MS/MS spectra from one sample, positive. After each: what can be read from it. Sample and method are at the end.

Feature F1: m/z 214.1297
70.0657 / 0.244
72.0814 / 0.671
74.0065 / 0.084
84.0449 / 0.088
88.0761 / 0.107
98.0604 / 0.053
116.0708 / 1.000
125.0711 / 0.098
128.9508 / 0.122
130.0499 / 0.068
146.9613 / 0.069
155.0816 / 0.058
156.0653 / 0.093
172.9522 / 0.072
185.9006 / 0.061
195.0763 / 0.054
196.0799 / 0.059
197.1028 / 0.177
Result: Ion formula C8H16N5O2+; adduct and structure open. Eluted at 0.4 min.
Fragment ions: 70.0657 = C4H8N+ loss of C4H8N4O2 | 72.0814 = C4H10N+ loss of C4H6N4O2 | 84.0449 = C4H6NO+ loss of C4H10N4O | 88.0761 = C4H10NO+ loss of C4H6N4O | 98.0604 = C5H8NO+ loss of C3H8N4O | 116.0708 = C5H10NO2+ loss of C3H6N4 | 125.0711 = C6H9N2O+ loss of C2H7N3O | 155.0816 = C7H11N2O2+ loss of CH5N3 | 197.1028 = C8H13N4O2+ loss of NH3

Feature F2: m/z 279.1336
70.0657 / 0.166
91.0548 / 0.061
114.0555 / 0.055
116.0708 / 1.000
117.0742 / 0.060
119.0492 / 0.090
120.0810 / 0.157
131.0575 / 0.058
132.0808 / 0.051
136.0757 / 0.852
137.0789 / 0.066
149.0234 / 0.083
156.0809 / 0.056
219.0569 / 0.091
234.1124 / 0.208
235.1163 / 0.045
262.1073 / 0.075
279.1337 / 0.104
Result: Level 2: tyrosyl-proline | C14H18N2O4 | [M+H]+ | NC(Cc1ccc(O)cc1)C(=O)N1CCCC1C(=O)O. Compound class: Organic acids and derivatives > Carboxylic acids and derivatives. Eluted at 0.7 min.
Fragment ions: 70.0657 = C4H8N+ pyrrolinium (proline/pyrrolidine immonium) | 91.0548 = C7H7+ benzyl/tropylium | 114.0555 = C5H8NO2+ loss of C9H11NO2 | 116.0708 = C5H10NO2+ loss of C9H9NO2 | 119.0492 = C8H7O+ loss of C6H12N2O3 | 120.0810 = C8H10N+ phenylalanine immonium | 132.0808 = C9H10N+ loss of C5H9NO4 | 136.0757 = C8H10NO+ tyrosine immonium | 156.0809 = C11H10N+ loss of C3H9NO4 | 234.1124 = C13H16NO3+ loss of CH3NO | 262.1073 = C14H16NO4+ loss of NH3 | 279.1337 = C14H19N2O4+ (precursor)

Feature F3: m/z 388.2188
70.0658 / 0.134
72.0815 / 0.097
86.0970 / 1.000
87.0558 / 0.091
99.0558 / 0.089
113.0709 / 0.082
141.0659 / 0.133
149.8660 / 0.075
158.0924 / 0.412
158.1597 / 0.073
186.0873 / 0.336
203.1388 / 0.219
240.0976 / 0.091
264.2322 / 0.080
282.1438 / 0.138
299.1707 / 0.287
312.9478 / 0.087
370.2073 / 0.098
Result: Likely formula C16H29N5O6 ([M+H]+, ion C16H30N5O6+). Class: Polypeptides. Eluted at 0.8 min.
Fragment ions: 70.0658 = C4H8N+ | 72.0815 = C4H10N+ | 86.0970 = C5H12N+ | 87.0558 = C3H7N2O+ | 99.0558 = C4H7N2O+ | 113.0709 = C5H9N2O+ | 141.0659 = C6H9N2O2+ | 158.0924 = C6H12N3O2+ | 186.0873 = C7H12N3O3+ | 203.1388 = C9H19N2O3+ loss of C7H11N3O3 | 240.0976 = C10H14N3O4+ loss of C6H16N2O2

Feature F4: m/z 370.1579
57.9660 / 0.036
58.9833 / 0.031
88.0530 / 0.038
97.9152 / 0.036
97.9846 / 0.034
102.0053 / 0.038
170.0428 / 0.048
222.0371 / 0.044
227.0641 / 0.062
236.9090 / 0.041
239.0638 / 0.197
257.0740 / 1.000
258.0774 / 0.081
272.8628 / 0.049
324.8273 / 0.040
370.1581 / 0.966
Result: Likely formula C14H25N3O7 ([M+Na]+, ion C14H25N3NaO7+). Eluted at 1.0 min.
Fragment ions: 170.0428 = C5H9NNaO4+ | 227.0641 = C7H12N2NaO5+ loss of C7H13NO2 | 239.0638 = C8H12N2NaO5+ loss of C6H13NO2 | 257.0740 = C8H14N2NaO6+ loss of C6H11NO | 370.1581 = C14H25N3NaO7+ (precursor)

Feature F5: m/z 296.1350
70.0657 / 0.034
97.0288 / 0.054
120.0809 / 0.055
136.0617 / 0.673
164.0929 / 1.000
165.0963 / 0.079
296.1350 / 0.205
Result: Likely formula C12H17N5O4 ([M+H]+, ion C12H18N5O4+). Eluted at 1.0 min.
Fragment ions: 97.0288 = C5H5O2+ loss of C7H13N5O2 | 120.0809 = C8H10N+ loss of C4H8N4O4 | 164.0929 = C7H10N5+ loss of C5H8O4 | 296.1350 = C12H18N5O4+ (precursor)
Possible structures for C12H17N5O4 [M+H]+ (probability): n6-ethyladenosine, CCNc1ncnc2c1ncn2C1OC(CO)C(O)C1O, p=37% | none of these, p=63%

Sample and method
Species: Homo sapiens
Acquired on: Q Exactive
Study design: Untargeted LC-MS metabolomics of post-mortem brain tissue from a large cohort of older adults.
Material: brain tissue
Dataset: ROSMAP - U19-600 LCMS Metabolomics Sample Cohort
